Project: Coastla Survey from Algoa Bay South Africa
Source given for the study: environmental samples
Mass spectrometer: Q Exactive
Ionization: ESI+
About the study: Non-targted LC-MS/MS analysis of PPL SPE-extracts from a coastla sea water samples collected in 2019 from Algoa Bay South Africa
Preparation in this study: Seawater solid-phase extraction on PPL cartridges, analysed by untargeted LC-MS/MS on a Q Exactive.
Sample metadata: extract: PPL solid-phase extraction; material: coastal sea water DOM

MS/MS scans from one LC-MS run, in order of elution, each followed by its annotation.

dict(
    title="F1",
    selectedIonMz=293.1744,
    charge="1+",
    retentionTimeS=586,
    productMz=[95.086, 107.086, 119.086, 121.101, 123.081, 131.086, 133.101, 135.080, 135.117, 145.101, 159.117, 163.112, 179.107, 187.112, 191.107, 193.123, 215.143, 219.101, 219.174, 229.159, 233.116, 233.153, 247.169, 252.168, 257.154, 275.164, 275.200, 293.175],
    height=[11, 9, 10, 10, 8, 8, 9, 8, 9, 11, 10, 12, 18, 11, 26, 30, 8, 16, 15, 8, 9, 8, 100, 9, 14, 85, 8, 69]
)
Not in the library, but it fragments like parthenolide (C=C1C(=O)OC2C1CCC(C)=CCCC1(C)OC21) offset by +44.0262 = +C2H4O. Ion C17H25O4+, neutral C17H24O4. The link is tentative.
Peak formulas, by exact mass: 95.086 C7H11+ | 107.086 C8H11+ | 119.086 C9H11+ | 123.081 C8H11O+ | 131.086 C10H11+ | 135.080 C9H11O+ | 159.117 C12H15+ | 163.112 C11H15O+ | 187.112 C13H15O+ | 191.107 C12H15O2+ | 219.101 C13H15O3+ | 219.174 C15H23O+ | 229.159 C16H21O+ | 233.153 C15H21O2+ | 247.169 C16H23O2+ | 257.154 C17H21O2+ | 275.164 C17H23O3+ | 293.175 C17H25O4+ (precursor)

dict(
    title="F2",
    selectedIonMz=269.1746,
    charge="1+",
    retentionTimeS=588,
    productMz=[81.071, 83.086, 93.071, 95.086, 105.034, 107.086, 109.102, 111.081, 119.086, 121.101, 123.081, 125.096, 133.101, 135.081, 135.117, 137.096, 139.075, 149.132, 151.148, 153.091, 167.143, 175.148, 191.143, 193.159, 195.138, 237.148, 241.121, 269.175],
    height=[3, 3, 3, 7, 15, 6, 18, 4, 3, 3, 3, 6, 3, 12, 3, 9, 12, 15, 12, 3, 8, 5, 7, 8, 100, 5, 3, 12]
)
The ion is C15H25O4+.
Peak formulas, by exact mass: 95.086 C7H11+ | 105.034 C7H5O+ | 107.086 C8H11+ | 109.102 C8H13+ | 111.081 C7H11O+ | 125.096 C8H13O+ | 135.081 C9H11O+ | 137.096 C9H13O+ | 139.075 C8H11O2+ | 149.132 C11H17+ | 151.148 C11H19+ | 167.143 C11H19O+ | 175.148 C13H19+ | 191.143 C13H19O+ | 193.159 C13H21O+ | 195.138 C12H19O2+ | 237.148 C14H21O3+ | 269.175 C15H25O4+ (precursor)

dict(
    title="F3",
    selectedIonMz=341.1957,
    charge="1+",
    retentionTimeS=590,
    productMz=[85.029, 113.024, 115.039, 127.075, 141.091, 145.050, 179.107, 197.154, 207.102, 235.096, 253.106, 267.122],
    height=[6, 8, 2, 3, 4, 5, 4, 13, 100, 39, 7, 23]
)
C18H29O6+; most likely C18H28O6 as [M+H]+. No structure assigned.
Peak formulas, by exact mass: 85.029 C4H5O2+ | 113.024 C5H5O3+ | 145.050 C6H9O4+ | 197.154 C12H21O2+ | 207.102 C12H15O3+

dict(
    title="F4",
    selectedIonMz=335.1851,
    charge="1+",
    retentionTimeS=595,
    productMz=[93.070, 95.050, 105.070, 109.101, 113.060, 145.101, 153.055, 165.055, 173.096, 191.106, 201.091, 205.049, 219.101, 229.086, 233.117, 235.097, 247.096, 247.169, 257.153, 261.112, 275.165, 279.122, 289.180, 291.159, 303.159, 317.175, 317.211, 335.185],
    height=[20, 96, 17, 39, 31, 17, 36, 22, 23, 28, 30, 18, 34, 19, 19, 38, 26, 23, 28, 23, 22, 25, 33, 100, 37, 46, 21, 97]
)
The ion is C19H27O5+.
Peak formulas, by exact mass: 93.070 C7H9+ | 95.050 C6H7O+ | 105.070 C8H9+ | 109.101 C8H13+ | 113.060 C6H9O2+ | 153.055 C8H9O3+ | 165.055 C9H9O3+ | 173.096 C12H13O+ | 191.106 C12H15O2+ | 201.091 C13H13O2+ | 205.049 C11H9O4+ | 219.101 C13H15O3+ | 233.117 C14H17O3+ | 235.097 C13H15O4+ | 247.169 C16H23O2+ | 257.153 C17H21O2+ | 275.165 C17H23O3+ | 279.122 C15H19O5+ | 289.180 C18H25O3+ | 291.159 C17H23O4+ | 317.175 C19H25O4+ | 335.185 C19H27O5+ (precursor)

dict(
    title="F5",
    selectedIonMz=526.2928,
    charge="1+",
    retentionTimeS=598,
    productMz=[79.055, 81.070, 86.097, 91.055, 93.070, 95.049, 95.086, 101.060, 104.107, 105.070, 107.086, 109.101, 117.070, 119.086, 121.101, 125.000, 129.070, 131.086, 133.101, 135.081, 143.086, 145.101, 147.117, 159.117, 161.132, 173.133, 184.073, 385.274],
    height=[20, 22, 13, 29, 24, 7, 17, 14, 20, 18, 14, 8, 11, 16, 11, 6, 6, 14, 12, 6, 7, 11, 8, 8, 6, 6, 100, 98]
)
The ion is C27H45NO7P+.
Peak formulas, by exact mass: 79.055 C6H7+ | 81.070 C6H9+ | 86.097 C5H12N+ | 91.055 C7H7+ | 93.070 C7H9+ | 95.049 C6H7O+ | 95.086 C7H11+ | 101.060 C5H9O2+ | 104.107 C5H14NO+ | 105.070 C8H9+ | 107.086 C8H11+ | 109.101 C8H13+ | 117.070 C9H9+ | 119.086 C9H11+ | 125.000 C2H6O4P+ | 129.070 C10H9+ | 131.086 C10H11+ | 135.081 C9H11O+ | 143.086 C11H11+ | 147.117 C11H15+ | 159.117 C12H15+ | 161.132 C12H17+ | 173.133 C13H17+ | 184.073 C5H15NO4P+ | 385.274 C25H37O3+

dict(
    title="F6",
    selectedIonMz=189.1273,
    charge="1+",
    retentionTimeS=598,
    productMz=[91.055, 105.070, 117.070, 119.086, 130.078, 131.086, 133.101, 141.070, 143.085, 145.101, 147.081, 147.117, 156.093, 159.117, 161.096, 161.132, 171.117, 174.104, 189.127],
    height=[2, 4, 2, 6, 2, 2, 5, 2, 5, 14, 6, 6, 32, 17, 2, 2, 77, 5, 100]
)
The ion is C13H17O+.
Peak formulas, by exact mass: 105.070 C8H9+ | 119.086 C9H11+ | 143.085 C11H11+ | 147.081 C10H11O+ | 147.117 C11H15+ | 156.093 C12H12+• | 159.117 C12H15+ | 171.117 C13H15+ | 189.127 C13H17O+ (precursor)

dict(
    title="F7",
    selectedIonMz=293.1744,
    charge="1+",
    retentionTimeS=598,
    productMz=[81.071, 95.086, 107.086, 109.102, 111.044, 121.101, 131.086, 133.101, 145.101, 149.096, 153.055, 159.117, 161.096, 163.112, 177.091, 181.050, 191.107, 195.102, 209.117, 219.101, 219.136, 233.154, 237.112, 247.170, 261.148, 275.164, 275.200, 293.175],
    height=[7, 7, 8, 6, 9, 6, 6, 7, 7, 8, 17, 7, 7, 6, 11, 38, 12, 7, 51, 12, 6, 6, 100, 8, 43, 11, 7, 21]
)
The ion is C17H25O4+.
Peak formulas, by exact mass: 81.071 C6H9+ | 95.086 C7H11+ | 107.086 C8H11+ | 109.102 C8H13+ | 111.044 C6H7O2+ | 131.086 C10H11+ | 149.096 C10H13O+ | 153.055 C8H9O3+ | 159.117 C12H15+ | 161.096 C11H13O+ | 163.112 C11H15O+ | 177.091 C11H13O2+ | 181.050 C9H9O4+ | 191.107 C12H15O2+ | 195.102 C11H15O3+ | 209.117 C12H17O3+ | 219.101 C13H15O3+ | 233.154 C15H21O2+ | 237.112 C13H17O4+ | 247.170 C16H23O2+ | 261.148 C16H21O3+ | 275.164 C17H23O3+ | 293.175 C17H25O4+ (precursor)

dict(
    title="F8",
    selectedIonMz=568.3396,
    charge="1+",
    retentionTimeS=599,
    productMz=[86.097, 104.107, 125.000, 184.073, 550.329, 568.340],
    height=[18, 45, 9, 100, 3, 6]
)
Lipid: LPC 22:6 (C30H50NO7P, [M+H]+).
Peak formulas, by exact mass: 86.097 C5H12N+ | 104.107 C5H14NO+ | 125.000 C2H6O4P+ | 184.073 C5H15NO4P+ | 568.340 C30H51NO7P+ (precursor)

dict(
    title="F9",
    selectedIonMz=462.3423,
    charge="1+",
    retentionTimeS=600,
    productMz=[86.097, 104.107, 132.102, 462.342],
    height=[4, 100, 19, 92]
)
The ion is C24H48NO7+.
Peak formulas, by exact mass: 104.107 C5H14NO+ | 132.102 C6H14NO2+ | 462.342 C24H48NO7+ (precursor)

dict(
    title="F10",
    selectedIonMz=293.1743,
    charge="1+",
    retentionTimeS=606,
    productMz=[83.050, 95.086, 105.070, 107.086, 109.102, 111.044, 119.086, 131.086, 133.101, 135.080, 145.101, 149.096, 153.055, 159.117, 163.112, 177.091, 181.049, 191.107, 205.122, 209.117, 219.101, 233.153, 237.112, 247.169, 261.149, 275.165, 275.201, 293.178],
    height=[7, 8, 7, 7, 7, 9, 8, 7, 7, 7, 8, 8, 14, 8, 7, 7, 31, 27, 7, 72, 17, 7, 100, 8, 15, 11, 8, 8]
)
C17H25O4+; most likely C17H24O4 as [M+H]+. No structure assigned.
Peak formulas, by exact mass: 83.050 C5H7O+ | 95.086 C7H11+ | 105.070 C8H9+ | 107.086 C8H11+ | 109.102 C8H13+ | 111.044 C6H7O2+ | 119.086 C9H11+ | 131.086 C10H11+ | 135.080 C9H11O+ | 149.096 C10H13O+ | 153.055 C8H9O3+ | 159.117 C12H15+ | 163.112 C11H15O+ | 177.091 C11H13O2+ | 181.049 C9H9O4+ | 191.107 C12H15O2+ | 205.122 C13H17O2+ | 209.117 C12H17O3+ | 219.101 C13H15O3+ | 237.112 C13H17O4+ | 261.149 C16H21O3+ | 275.165 C17H23O3+ | 293.178 C17H25O4+ (precursor)

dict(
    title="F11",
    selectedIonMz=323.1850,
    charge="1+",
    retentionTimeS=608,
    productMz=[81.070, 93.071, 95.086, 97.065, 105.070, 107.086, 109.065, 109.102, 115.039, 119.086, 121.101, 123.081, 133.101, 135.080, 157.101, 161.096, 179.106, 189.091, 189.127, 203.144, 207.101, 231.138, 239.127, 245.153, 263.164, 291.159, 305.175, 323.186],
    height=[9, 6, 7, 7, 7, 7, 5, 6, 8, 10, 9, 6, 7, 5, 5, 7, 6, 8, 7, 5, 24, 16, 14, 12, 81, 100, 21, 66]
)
C18H27O5+; most likely C18H26O5 as [M+H]+. No structure assigned.
Peak formulas, by exact mass: 81.070 C6H9+ | 93.071 C7H9+ | 95.086 C7H11+ | 97.065 C6H9O+ | 105.070 C8H9+ | 107.086 C8H11+ | 109.065 C7H9O+ | 109.102 C8H13+ | 115.039 C5H7O3+ | 119.086 C9H11+ | 123.081 C8H11O+ | 135.080 C9H11O+ | 157.101 C12H13+ | 161.096 C11H13O+ | 179.106 C11H15O2+ | 189.091 C12H13O2+ | 189.127 C13H17O+ | 203.144 C14H19O+ | 207.101 C12H15O3+ | 231.138 C15H19O2+ | 245.153 C16H21O2+ | 263.164 C16H23O3+ | 291.159 C17H23O4+ | 305.175 C18H25O4+ | 323.186 C18H27O5+ (precursor)

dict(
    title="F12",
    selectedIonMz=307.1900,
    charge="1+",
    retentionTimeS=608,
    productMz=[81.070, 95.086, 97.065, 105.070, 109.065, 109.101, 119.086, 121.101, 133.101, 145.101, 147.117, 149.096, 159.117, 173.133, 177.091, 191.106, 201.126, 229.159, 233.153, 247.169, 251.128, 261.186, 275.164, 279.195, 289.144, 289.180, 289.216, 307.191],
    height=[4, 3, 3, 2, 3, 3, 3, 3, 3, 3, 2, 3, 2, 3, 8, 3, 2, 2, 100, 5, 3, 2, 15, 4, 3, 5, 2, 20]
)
The ion is C18H27O4+.
Peak formulas, by exact mass: 177.091 C11H13O2+ | 233.153 C15H21O2+ | 247.169 C16H23O2+ | 275.164 C17H23O3+ | 289.180 C18H25O3+ | 307.191 C18H27O4+ (precursor)

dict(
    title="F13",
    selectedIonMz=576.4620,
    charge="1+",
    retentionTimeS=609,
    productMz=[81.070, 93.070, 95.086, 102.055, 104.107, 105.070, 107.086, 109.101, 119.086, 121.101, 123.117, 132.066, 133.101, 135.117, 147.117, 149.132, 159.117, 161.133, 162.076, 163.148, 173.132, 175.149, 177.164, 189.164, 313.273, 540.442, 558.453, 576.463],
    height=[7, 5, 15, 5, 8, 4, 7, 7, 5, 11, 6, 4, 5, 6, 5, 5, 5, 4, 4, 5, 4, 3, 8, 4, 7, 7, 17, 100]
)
C35H62NO5+; most likely C35H61NO5 as [M+H]+. No structure assigned.
Peak formulas, by exact mass: 81.070 C6H9+ | 93.070 C7H9+ | 95.086 C7H11+ | 102.055 C4H8NO2+ | 104.107 C5H14NO+ | 105.070 C8H9+ | 107.086 C8H11+ | 109.101 C8H13+ | 119.086 C9H11+ | 123.117 C9H15+ | 132.066 C5H10NO3+ | 135.117 C10H15+ | 147.117 C11H15+ | 149.132 C11H17+ | 159.117 C12H15+ | 161.133 C12H17+ | 162.076 C6H12NO4+ | 163.148 C12H19+ | 175.149 C13H19+ | 177.164 C13H21+ | 189.164 C14H21+ | 540.442 C35H58NO3+ | 558.453 C35H60NO4+ | 576.463 C35H62NO5+ (precursor)

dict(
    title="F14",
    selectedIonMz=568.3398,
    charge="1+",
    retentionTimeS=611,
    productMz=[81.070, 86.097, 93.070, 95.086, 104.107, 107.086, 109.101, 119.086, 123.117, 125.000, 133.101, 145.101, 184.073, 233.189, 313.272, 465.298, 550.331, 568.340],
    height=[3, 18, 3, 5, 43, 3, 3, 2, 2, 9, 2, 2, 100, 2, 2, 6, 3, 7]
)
Lipid: LPC 22:6 (C30H50NO7P, [M+H]+).
Peak formulas, by exact mass: 86.097 C5H12N+ | 95.086 C7H11+ | 104.107 C5H14NO+ | 125.000 C2H6O4P+ | 184.073 C5H15NO4P+ | 465.298 C23H46O7P+ | 568.340 C30H51NO7P+ (precursor)

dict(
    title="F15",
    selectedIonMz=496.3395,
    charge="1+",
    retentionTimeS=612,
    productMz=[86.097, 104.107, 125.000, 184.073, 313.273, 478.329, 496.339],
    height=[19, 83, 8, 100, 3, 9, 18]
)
Fragments are those of a lysophosphatidylcholine. Mass fits LPC 16:0, C24H50NO7P, as [M+H]+.
Peak formulas, by exact mass: 86.097 C5H12N+ | 104.107 C5H14NO+ | 125.000 C2H6O4P+ | 184.073 C5H15NO4P+ | 478.329 C24H49NO6P+ | 496.339 C24H51NO7P+ (precursor)

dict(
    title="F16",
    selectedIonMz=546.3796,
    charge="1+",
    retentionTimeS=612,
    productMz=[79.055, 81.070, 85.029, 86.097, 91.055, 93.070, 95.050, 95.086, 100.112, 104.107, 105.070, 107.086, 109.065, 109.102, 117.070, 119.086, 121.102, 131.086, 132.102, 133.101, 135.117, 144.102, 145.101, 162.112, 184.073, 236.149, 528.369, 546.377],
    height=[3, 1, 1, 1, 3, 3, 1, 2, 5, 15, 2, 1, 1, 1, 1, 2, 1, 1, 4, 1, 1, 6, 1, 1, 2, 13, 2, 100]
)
[M+H]+ of LDGTS 22:6, C32H51NO6 (rule-based lipid annotation).
Peak formulas, by exact mass: 79.055 C6H7+ | 81.070 C6H9+ | 85.029 C4H5O2+ | 91.055 C7H7+ | 93.070 C7H9+ | 95.050 C6H7O+ | 95.086 C7H11+ | 100.112 C6H14N+ | 105.070 C8H9+ | 107.086 C8H11+ | 109.065 C7H9O+ | 117.070 C9H9+ | 119.086 C9H11+ | 131.086 C10H11+ | 132.102 C6H14NO2+ | 135.117 C10H15+ | 144.102 C7H14NO2+ | 162.112 C7H16NO3+ | 236.149 C10H22NO5+ | 528.369 C32H50NO5+ | 546.377 C32H52NO6+ (precursor)

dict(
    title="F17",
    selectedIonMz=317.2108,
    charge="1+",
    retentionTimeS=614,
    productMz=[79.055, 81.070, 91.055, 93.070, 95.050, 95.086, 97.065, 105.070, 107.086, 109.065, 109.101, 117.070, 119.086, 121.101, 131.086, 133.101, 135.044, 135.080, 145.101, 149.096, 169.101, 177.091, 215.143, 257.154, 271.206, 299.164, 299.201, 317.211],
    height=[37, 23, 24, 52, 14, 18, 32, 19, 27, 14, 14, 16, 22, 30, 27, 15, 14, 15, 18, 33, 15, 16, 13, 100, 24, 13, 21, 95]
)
C20H29O3+; most likely C20H28O3 as [M+H]+. No structure assigned.
Peak formulas, by exact mass: 79.055 C6H7+ | 81.070 C6H9+ | 91.055 C7H7+ | 93.070 C7H9+ | 95.050 C6H7O+ | 95.086 C7H11+ | 97.065 C6H9O+ | 105.070 C8H9+ | 107.086 C8H11+ | 109.065 C7H9O+ | 109.101 C8H13+ | 117.070 C9H9+ | 119.086 C9H11+ | 131.086 C10H11+ | 135.044 C8H7O2+ | 135.080 C9H11O+ | 149.096 C10H13O+ | 169.101 C13H13+ | 177.091 C11H13O2+ | 215.143 C15H19O+ | 257.154 C17H21O2+ | 271.206 C19H27O+ | 299.201 C20H27O2+ | 317.211 C20H29O3+ (precursor)

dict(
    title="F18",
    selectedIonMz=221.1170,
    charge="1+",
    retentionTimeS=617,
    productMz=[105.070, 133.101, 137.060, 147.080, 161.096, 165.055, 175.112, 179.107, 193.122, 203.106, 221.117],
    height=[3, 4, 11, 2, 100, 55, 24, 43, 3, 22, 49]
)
The ion is C13H17O3+.
Peak formulas, by exact mass: 137.060 C8H9O2+ | 161.096 C11H13O+ | 165.055 C9H9O3+ | 175.112 C12H15O+ | 179.107 C11H15O2+ | 203.106 C13H15O2+ | 221.117 C13H17O3+ (precursor)

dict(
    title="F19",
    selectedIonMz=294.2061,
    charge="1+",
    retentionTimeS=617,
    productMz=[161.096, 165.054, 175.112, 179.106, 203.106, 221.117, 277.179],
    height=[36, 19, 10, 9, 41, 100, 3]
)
The ion is C17H28NO3+.
Peak formulas, by exact mass: 161.096 C11H13O+ | 165.054 C9H9O3+ | 175.112 C12H15O+ | 179.106 C11H15O2+ | 221.117 C13H17O3+

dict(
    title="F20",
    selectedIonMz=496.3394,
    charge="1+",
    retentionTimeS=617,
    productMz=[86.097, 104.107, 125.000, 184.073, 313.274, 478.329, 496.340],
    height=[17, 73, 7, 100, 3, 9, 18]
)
lysophosphatidylcholine; LPC 16:0; C24H50NO7P; [M+H]+. Branching and the place of the chain on the backbone are not determined.
Peak formulas, by exact mass: 86.097 C5H12N+ | 104.107 C5H14NO+ | 125.000 C2H6O4P+ | 184.073 C5H15NO4P+ | 478.329 C24H49NO6P+ | 496.340 C24H51NO7P+ (precursor)

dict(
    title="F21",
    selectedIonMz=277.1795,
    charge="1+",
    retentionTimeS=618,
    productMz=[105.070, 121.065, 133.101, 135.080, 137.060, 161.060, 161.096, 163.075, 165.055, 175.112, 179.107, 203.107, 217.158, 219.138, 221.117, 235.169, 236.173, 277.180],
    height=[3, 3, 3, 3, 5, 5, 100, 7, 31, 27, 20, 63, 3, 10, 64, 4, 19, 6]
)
The ion is C17H25O3+.
Peak formulas, by exact mass: 137.060 C8H9O2+ | 161.060 C10H9O2+ | 161.096 C11H13O+ | 163.075 C10H11O2+ | 165.055 C9H9O3+ | 175.112 C12H15O+ | 179.107 C11H15O2+ | 203.107 C13H15O2+ | 219.138 C14H19O2+ | 221.117 C13H17O3+ | 235.169 C15H23O2+ | 277.180 C17H25O3+ (precursor)

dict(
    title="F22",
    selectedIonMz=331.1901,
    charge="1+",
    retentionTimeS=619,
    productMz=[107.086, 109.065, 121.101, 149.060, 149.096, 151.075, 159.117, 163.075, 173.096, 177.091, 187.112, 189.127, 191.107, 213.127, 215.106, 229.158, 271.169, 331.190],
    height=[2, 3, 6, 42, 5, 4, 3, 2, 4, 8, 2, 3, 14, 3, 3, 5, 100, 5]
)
The ion is C20H27O4+.
Peak formulas, by exact mass: 149.060 C9H9O2+ | 149.096 C10H13O+ | 177.091 C11H13O2+ | 191.107 C12H15O2+ | 271.169 C18H23O2+ | 331.190 C20H27O4+ (precursor)
